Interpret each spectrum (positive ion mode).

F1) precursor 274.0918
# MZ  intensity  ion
121.0286  1.00  C7H5O2+
130.0500  1.00  C5H8NO3+
122.0603  0.77  C7H8NO+
147.0765  0.65
220.0370  0.65  C11H8O5+•
84.0450  0.36  C4H6NO+
167.0339  0.36  C8H7O4+
197.0446  0.29  C9H9O5+ (loss of C2H7NO2)
274.0913  0.27  precursor
102.0554  0.24  C4H8NO2+
179.0340  0.20  C9H7O4+ (loss of C2H9NO3)
142.0264  0.19  C6H6O4+•
113.0002  0.18
151.9766  0.18
113.0712  0.18
60.0452  0.17  C2H6NO+
133.9661  0.16
151.0390  0.16  C8H7O3+
177.9922  0.15
95.0497  0.14  C6H7O+
158.0812  0.14  C7H12NO3+
127.0503  0.12
101.0714  0.10
94.0656  0.09  C6H8N+
85.0290  0.09  C4H5O2+
70.0659  0.09  C4H8N+
152.0707  0.09  C8H10NO2+
140.0707  0.09  C7H10NO2+
Call: Tentative composition C11H16NO7+. Elutes at 18 s.

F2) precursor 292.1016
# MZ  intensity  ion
121.0287  1.00  C7H5O2+
60.0452  0.64  C2H6NO+
72.0815  0.60  C4H10N+
118.0864  0.59  C5H12NO2+
167.0340  0.50  C8H7O4+
130.0500  0.37  C5H8NO3+
197.0444  0.34  C9H9O5+ (loss of C2H9NO3)
274.0921  0.32  C11H16NO7+ (loss of H2O)
268.8907  0.27
163.0715  0.27
151.0393  0.24  C8H7O3+
110.0718  0.24
84.0452  0.23  C4H6NO+
70.0659  0.23  C4H8N+
292.1033  0.20  precursor
214.0713  0.20  C9H12NO5+ (loss of C2H6O3)
179.0344  0.19  C9H7O4+
116.0711  0.19  C5H10NO2+
196.0608  0.17  C9H10NO4+ (loss of C2H8O4)
150.0550  0.16  C8H8NO2+
103.0396  0.16  C4H7O3+
88.0400  0.16  C3H6NO2+
145.0611  0.15
159.0766  0.14
136.0397  0.14  C7H6NO2+
178.0501  0.13  C9H8NO3+
85.0291  0.13  C4H5O2+
148.0605  0.12  C5H10NO4+
Call: Composition C11H18NO8+; not identified further. Elutes at 18 s.

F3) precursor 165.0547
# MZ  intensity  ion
123.0443  1.00  C7H7O2+ (loss of C2H2O)
84.9603  0.56
119.0494  0.31  C8H7O+ (loss of CH2O2)
95.0496  0.21  C6H7O+ (loss of C3H2O2)
147.0444  0.16  C9H7O2+ (loss of H2O)
102.9707  0.09
84.0814  0.09
124.0473  0.07
119.0163  0.06
86.0970  0.06
165.0550  0.06  precursor
91.0549  0.06  C7H7+ (loss of C2H2O3)
120.9665  0.06
87.0448  0.04
Call: Composition C9H9O3+; not identified further. May be an in-source fragment. Elutes at 22 s.

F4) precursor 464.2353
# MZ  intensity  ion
72.0815  1.00  C4H10N+
240.1343  0.20  C11H18N3O3+
171.0765  0.13  C7H11N2O3+
207.0977  0.13  C7H15N2O5+
189.0872  0.11  C7H13N2O4+
187.1077  0.10  C8H15N2O3+
159.1129  0.10  C7H15N2O2+
120.0658  0.09  C4H10NO3+
159.0765  0.08  C6H11N2O3+
141.0658  0.05  C6H9N2O2+
131.0818  0.05  C5H11N2O2+
60.0453  0.05  C2H6NO+
270.1454  0.05  C12H20N3O4+
Call: Likely formula C18H33N5O9 ([M+H]+, ion C18H34N5O9+). Elutes at 27 s.
Structure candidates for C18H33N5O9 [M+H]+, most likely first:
- CC(N)C(=O)NC(CO)C(=O)NC(C(=O)NC(CO)C(=O)NC(C(=O)O)C(C)O)C(C)C (in silico) (0.12)
- not listed (0.88)

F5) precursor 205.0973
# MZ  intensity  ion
188.0706  1.00  C11H10NO2+ (loss of NH3)
146.0600  0.81  C9H8NO+ (loss of C2H5NO)
189.0739  0.15
144.0808  0.13  C10H10N+ (loss of CH3NO2)
147.0633  0.10
159.0917  0.08  C10H11N2+ (loss of CH2O2)
118.0654  0.08  C8H8N+ (loss of C3H5NO2)
132.0809  0.04  C9H10N+ (loss of C2H3NO2)
170.0600  0.04  C11H8NO+ (loss of H2O + NH3)
Call: Composition C11H13N2O2+; not identified further. Likely class: Indoles and derivatives. Elutes at 64 s.

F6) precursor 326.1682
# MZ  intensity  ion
326.1686  1.00  precursor
213.0847  0.86  C7H14N2NaO4+
214.0882  0.14
195.0747  0.10  C7H12N2NaO3+
299.0095  0.07
284.8962  0.07
152.0313  0.06
142.0471  0.06
165.9291  0.06
267.8832  0.06
302.7728  0.06
88.9925  0.06
197.8500  0.05
270.3186  0.05
230.2645  0.05
72.0984  0.05
Call: Likely formula C13H25N3O5 ([M+Na]+, ion C13H25N3NaO5+). Another ion of the same compound would help confirm this. Elutes at 66 s.

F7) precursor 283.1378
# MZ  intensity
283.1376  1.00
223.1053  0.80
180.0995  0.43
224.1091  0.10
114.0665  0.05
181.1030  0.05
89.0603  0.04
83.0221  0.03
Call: Unknown. Elutes at 127 s.

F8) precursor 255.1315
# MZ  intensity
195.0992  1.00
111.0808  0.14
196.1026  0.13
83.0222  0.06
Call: No confident match or formula. Elutes at 155 s.

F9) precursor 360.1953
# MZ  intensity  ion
201.1056  1.00  C9H17N2OS+
86.0970  0.49  C5H12N+
229.1004  0.20  C10H17N2O2S+
74.0971  0.19  C4H12N+
132.1019  0.14  C6H14NO2+
88.0221  0.13  C3H6NS+
202.1089  0.08
87.1003  0.06
99.0446  0.06  C5H7O2+
127.0756  0.04  C7H11O2+
Call: Likely formula C16H29N3O4S ([M+H]+, ion C16H30N3O4S+). Elutes at 178 s.

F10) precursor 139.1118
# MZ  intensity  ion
139.1118  1.00  precursor
69.0706  0.59  C5H9+ (loss of C4H6O)
95.0860  0.55  C7H11+ (loss of C2H4O)
121.1014  0.53  C9H13+ (loss of H2O)
93.0704  0.49  C7H9+ (loss of C2H6O)
81.0705  0.47  C6H9+ (loss of C3H6O)
97.0653  0.20  C6H9O+ (loss of C3H6)
79.0549  0.18  C6H7+ (loss of C3H8O)
55.0550  0.17  C4H7+ (loss of C5H8O)
67.0549  0.15  C5H7+ (loss of C4H8O)
74.0971  0.13
83.0497  0.12  C5H7O+ (loss of C4H8)
97.1016  0.10  C7H13+ (loss of C2H2O)
56.9656  0.09
111.1171  0.07  C8H15+ (loss of CO)
122.1047  0.06
111.9686  0.05
94.0737  0.05
98.9846  0.04
113.9639  0.04
70.0738  0.04
55.0187  0.04  C3H3O+ (loss of C6H12)
57.0343  0.04  C3H5O+ (loss of C6H10)
98.0969  0.04
96.0894  0.04
116.9721  0.03
82.0738  0.03
72.9379  0.03
Call: Composition C9H15O+; not identified further. Elutes at 185 s.

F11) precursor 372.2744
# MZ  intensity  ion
172.1332  1.00  C9H18NO2+
292.2267  0.44
155.1068  0.41  C9H15O2+
173.1172  0.38  C9H17O3+
90.9772  0.29
293.2119  0.24  C18H29O3+ (loss of C2H9NO2)
109.1017  0.21  C8H13+
74.0971  0.17  C4H12N+
310.2381  0.14  C18H32NO3+ (loss of C2H6O2)
99.0446  0.13  C5H7O2+
123.0806  0.13  C8H11O+
59.0500  0.12  C3H7O+
291.1949  0.12
169.0862  0.11  C9H13O3+
151.0751  0.10  C9H11O2+
147.1167  0.10  C11H15+
151.1115  0.10  C10H15O+
161.0964  0.09  C11H13O+
331.2651  0.09
119.0857  0.09  C9H11+
227.1641  0.08  C13H23O3+
185.8258  0.08
179.8917  0.08
99.0810  0.08  C6H11O+
107.0859  0.08  C8H11+
175.1485  0.08  C13H19+
158.9639  0.08
138.8674  0.07
Call: Composition C20H38NO5+; not identified further. Elutes at 226 s.

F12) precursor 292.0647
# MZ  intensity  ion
158.9763  1.00  C7H5Cl2+
160.9735  0.42
275.0383  0.40
129.0700  0.36  C10H9+
277.0359  0.22
91.0547  0.18  C7H7+
151.1120  0.16
105.0702  0.15  C8H9+
95.0860  0.13  C7H11+
91.8874  0.12
125.0965  0.11
217.1435  0.11
123.0804  0.10
163.1118  0.10
109.1015  0.10  C8H13+
119.0856  0.09  C9H11+
135.0805  0.09
135.1169  0.09  C10H15+
147.1173  0.08  C11H15+
83.0863  0.08  C6H11+
153.0913  0.08
272.8254  0.07
159.9798  0.07
99.0445  0.07
81.0707  0.07  C6H9+
133.1019  0.07  C10H13+
67.0550  0.07  C5H7+
214.0661  0.07
Call: Composition C16H16Cl2N+; not identified further. Elutes at 233 s.

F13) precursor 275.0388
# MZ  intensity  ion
158.9764  1.00  C7H5Cl2+
160.9734  0.43
129.0701  0.22  C10H9+
91.0548  0.15  C7H7+
275.0390  0.08  precursor
229.9276  0.06
90.9771  0.05
159.9795  0.05
211.1485  0.04
213.0136  0.04
237.9045  0.04
Call: Composition C16H13Cl2+; not identified further. Another ion of the same compound would help confirm this. Elutes at 236 s.

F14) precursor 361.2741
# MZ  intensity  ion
149.0599  1.00  C9H9O2+
90.9771  0.96
175.0966  0.70
106.0503  0.67
79.0549  0.64  C6H7+
95.0861  0.64  C7H11+
81.0706  0.55  C6H9+
93.0704  0.53  C7H9+
83.0862  0.52  C6H11+
91.0548  0.48  C7H7+
107.0860  0.47  C8H11+
67.0549  0.46  C5H7+
91.8871  0.46
151.0756  0.38  C9H11O2+
133.1016  0.35  C10H13+
60.0452  0.35
105.0703  0.34  C8H9+
158.9643  0.32
69.0707  0.32  C5H9+
153.1276  0.32  C10H17O+
119.0857  0.31  C9H11+
150.0633  0.31
109.1017  0.29  C8H13+
57.0707  0.27  C4H9+
123.0808  0.25  C8H11O+
121.1016  0.23  C9H13+
280.2643  0.21
71.0863  0.21  C5H11+
Call: Composition C23H37O3+; not identified further. Elutes at 300 s.

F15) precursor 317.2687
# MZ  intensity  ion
69.0706  1.00  C5H9+
83.0861  0.91  C6H11+
57.0707  0.78  C4H9+
71.0862  0.69  C5H11+
81.0705  0.68  C6H9+
109.1016  0.63  C8H13+
95.0860  0.60  C7H11+
97.1017  0.58  C7H13+
90.9772  0.42
67.0550  0.40  C5H7+
147.1167  0.39  C11H15+
119.0859  0.37  C9H11+
149.0601  0.36
121.1014  0.33  C9H13+
164.9300  0.31
141.1276  0.30  C9H17O+
133.1013  0.30  C10H13+
93.0703  0.30  C7H9+
55.0551  0.28  C4H7+
152.8081  0.28
107.0858  0.27  C8H11+
121.0648  0.26  C8H9O+
115.0105  0.25
193.1588  0.25
105.1159  0.24
85.1174  0.23
150.0907  0.23
63.9192  0.23
Call: Composition C18H37O4+; not identified further. Elutes at 308 s.

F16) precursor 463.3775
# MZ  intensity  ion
89.0603  1.00
57.0707  0.61  C4H9+
71.0862  0.55  C5H11+
133.0860  0.53
85.1017  0.35  C6H13+
283.1747  0.12
177.1122  0.10
446.3705  0.10
69.0707  0.09  C5H9+
409.3480  0.08  C29H45O+ (loss of 3 H2O)
90.9771  0.07
427.3575  0.06  C29H47O2+ (loss of 2 H2O)
95.0861  0.06  C7H11+
97.1017  0.06  C7H13+
239.1488  0.06
87.0447  0.05  C4H7O2+
207.1742  0.05  C14H23O+
445.3684  0.05  C29H49O3+ (loss of H2O)
189.1640  0.05  C14H21+
80.9485  0.05
109.1015  0.05  C8H13+
342.1610  0.04
83.0862  0.04  C6H11+
370.2714  0.04
121.1011  0.04  C9H13+
99.1172  0.04  C7H15+
Call: Composition C29H51O4+; not identified further. Elutes at 359 s.

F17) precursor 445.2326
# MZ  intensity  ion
445.2326  1.00  precursor
315.0970  0.23  C12H21NaO6P+
259.0342  0.22  C8H13NaO6P+
389.1700  0.20
179.0680  0.19  C8H12NaO3+
343.1646  0.10  C15H29NaO5P+
333.1081  0.10  C12H23NaO7P+
95.0860  0.09  C7H11+
287.1019  0.09  C11H21NaO5P+
90.9772  0.08
121.1014  0.07  C9H13+
147.1171  0.07  C11H15+
71.0862  0.07  C5H11+
316.1011  0.06
81.0706  0.06  C6H9+
107.0860  0.06  C8H11+
109.1016  0.06  C8H13+
177.0291  0.06  C4H11NaO4P+
390.1741  0.05
385.1801  0.05
371.1592  0.05
163.1481  0.05  C12H19+
137.1324  0.05  C10H17+
69.0706  0.05  C5H9+
119.0859  0.05  C9H11+
123.1172  0.05  C9H15+
145.1011  0.04  C11H13+
133.1014  0.04  C10H13+
Call: Likely formula C20H39O7P ([M+Na]+, ion C20H39NaO7P+). Elutes at 370 s.
Structure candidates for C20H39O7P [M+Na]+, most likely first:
- dibutyl 2-dibutoxyphosphorylbutanedioate, CCCCOC(=O)CC(C(=O)OCCCC)P(=O)(OCCCC)OCCCC (0.53)
- CC(C)COC(=O)CC(C(=O)OCC(C)C)P(=O)(OCC(C)C)OCC(C)C (in silico) (0.04)
- not listed (0.43)

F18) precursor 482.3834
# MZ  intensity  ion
143.0704  1.00  C7H11O3+
85.0290  0.65  C4H5O2+
429.3360  0.34
89.0604  0.29
411.3248  0.20
419.3520  0.17
133.0860  0.16
71.0863  0.15  C5H11+
447.3474  0.14  C28H47O4+ (loss of H2O + NH3)
125.0599  0.14  C7H9O2+
57.0707  0.14  C4H9+
401.3413  0.14
95.0861  0.13  C7H11+
430.3402  0.12
85.1018  0.12  C6H13+
69.0706  0.10  C5H9+
448.3499  0.09
97.1016  0.09  C7H13+
283.1756  0.08
55.0551  0.08  C4H7+
109.1015  0.08  C8H13+
187.1480  0.07  C14H19+
91.8869  0.07
161.1326  0.07  C12H17+
97.0653  0.07  C6H9O+
111.1172  0.07  C8H15+
369.3148  0.06
144.0737  0.06
Call: Lipid: CAR 21:2;O (C28H51NO5, [M+H]+). Only the carbons, unsaturation and extra oxygens of the chain are known. Elutes at 391 s.

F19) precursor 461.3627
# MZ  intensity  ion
443.3523  1.00  C29H47O3+ (loss of H2O)
425.3423  0.68  C29H45O2+ (loss of 2 H2O)
69.0706  0.66  C5H9+
95.0860  0.64  C7H11+
83.0862  0.52  C6H11+
107.0496  0.51  C7H7O+
109.1016  0.49  C8H13+
81.0706  0.49  C6H9+
57.0707  0.48  C4H9+
85.1018  0.46  C6H13+
189.0912  0.43  C12H13O2+
71.0863  0.43  C5H11+
97.1017  0.39  C7H13+
119.0857  0.38  C9H11+
301.2899  0.37  C22H37+
111.1173  0.34  C8H15+
133.1014  0.34  C10H13+
147.1170  0.33  C11H15+
121.1015  0.31  C9H13+
343.2999  0.30  C24H39O+
444.3554  0.29
135.1171  0.28  C10H15+
107.0860  0.27  C8H11+
185.1326  0.27  C14H17+
105.0703  0.26  C8H9+
93.0704  0.23  C7H9+
159.1169  0.23  C12H15+
426.3460  0.22
Call: Composition C29H49O4+; not identified further. Likely class: Steroids and steroid derivatives. Elutes at 404 s.

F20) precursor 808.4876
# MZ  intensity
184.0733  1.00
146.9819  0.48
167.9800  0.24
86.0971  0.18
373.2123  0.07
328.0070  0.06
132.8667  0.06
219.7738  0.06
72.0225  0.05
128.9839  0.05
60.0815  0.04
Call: No confident match or formula. Elutes at 411 s.

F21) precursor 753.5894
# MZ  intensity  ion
184.0733  1.00
86.0970  0.57  C5H12N+
146.9819  0.45  C2H5NaO4P+
91.8874  0.14
95.0861  0.08  C7H11+
85.1017  0.07  C6H13+
71.0737  0.06
81.0705  0.06  C6H9+
57.0707  0.06  C4H9+
121.1015  0.05  C9H13+
570.5243  0.05  C36H69NNaO2+
55.0552  0.05  C4H7+
67.0549  0.05  C5H7+
185.0768  0.05
172.0874  0.04
366.3523  0.04
Call: Composition C41H83N2NaO6P+; not identified further. Elutes at 417 s.

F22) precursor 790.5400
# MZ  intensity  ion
184.0734  1.00  C5H15NO4P+
81.0705  0.21  C6H9+
95.0861  0.19  C7H11+
67.0550  0.18  C5H7+
91.0548  0.17  C7H7+
93.0705  0.14  C7H9+
185.0770  0.14
83.0862  0.13  C6H11+
86.0970  0.12  C5H12N+
79.0549  0.12  C6H7+
69.0706  0.11  C5H9+
55.0551  0.09  C4H7+
131.0860  0.09  C10H11+
109.1015  0.08  C8H13+
105.0703  0.07  C8H9+
119.0858  0.07  C9H11+
135.1170  0.07  C10H15+
107.0859  0.07  C8H11+
121.1014  0.06  C9H13+
57.0707  0.05  C4H9+
117.0702  0.05  C9H9+
186.0779  0.05
97.1017  0.05  C7H13+
145.1012  0.04  C11H13+
Call: Composition C45H77NO8P+; not identified further. Likely class: Glycerophospholipids. Elutes at 419 s.

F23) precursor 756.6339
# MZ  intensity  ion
264.2687  1.00  C18H34N+
292.2998  0.35  C20H38N+
265.2721  0.29
293.3034  0.10
82.0659  0.07  C5H8N+
705.7115  0.06
81.0706  0.05  C6H9+
252.2692  0.05  C17H34N+
292.3141  0.05
67.0552  0.04  C5H7+
451.1817  0.04
282.2813  0.04
241.9900  0.04
326.1188  0.04
250.9471  0.04
707.1160  0.04
297.0147  0.04
Call: HexCer 38:1;O2, C44H85NO8, [M+H]+; hexosylceramide by its class-specific fragments. Sum composition; the individual chains are not resolved. Elutes at 458 s.

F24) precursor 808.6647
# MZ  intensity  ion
262.2530  1.00  C18H32N+
264.2686  0.39  C18H34N+
263.2562  0.22
250.2534  0.10  C17H32N+
91.8869  0.08
265.2720  0.08
82.0657  0.07  C5H8N+
280.2640  0.06  C18H34NO+
91.8896  0.05
Call: Level 3: HexCer 42:3;O2 | C48H89NO8 | [M+H]+. Elutes at 458 s.

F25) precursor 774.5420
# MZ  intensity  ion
385.2736  1.00  C18H42O6P+
184.0734  0.71  C5H15NO4P+
79.0549  0.50  C6H7+
91.0548  0.47  C7H7+
390.2769  0.45  C20H41NO4P+
93.0704  0.44  C7H9+
81.0705  0.40  C6H9+
67.0550  0.39  C5H7+
95.0860  0.38  C7H11+
386.2774  0.34
107.0859  0.29  C8H11+
105.0702  0.26  C8H9+
119.0858  0.24  C9H11+
69.0706  0.23  C5H9+
131.0857  0.22  C10H11+
133.1015  0.20  C10H13+
292.2997  0.20
109.1016  0.19  C8H13+
145.1013  0.17  C11H13+
121.1014  0.17  C9H13+
55.0551  0.14  C4H7+
117.0700  0.13  C9H9+
391.2805  0.12
159.1171  0.10  C12H15+
86.0970  0.10  C5H12N+
129.0700  0.09  C10H9+
82.0739  0.09
143.0858  0.08  C11H11+
Call: Composition C45H77NO7P+; not identified further. Elutes at 498 s.

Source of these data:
Source: Homo sapiens
Acquired on: Q Exactive
Study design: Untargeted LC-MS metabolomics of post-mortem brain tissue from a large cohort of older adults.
Material: brain tissue
Project: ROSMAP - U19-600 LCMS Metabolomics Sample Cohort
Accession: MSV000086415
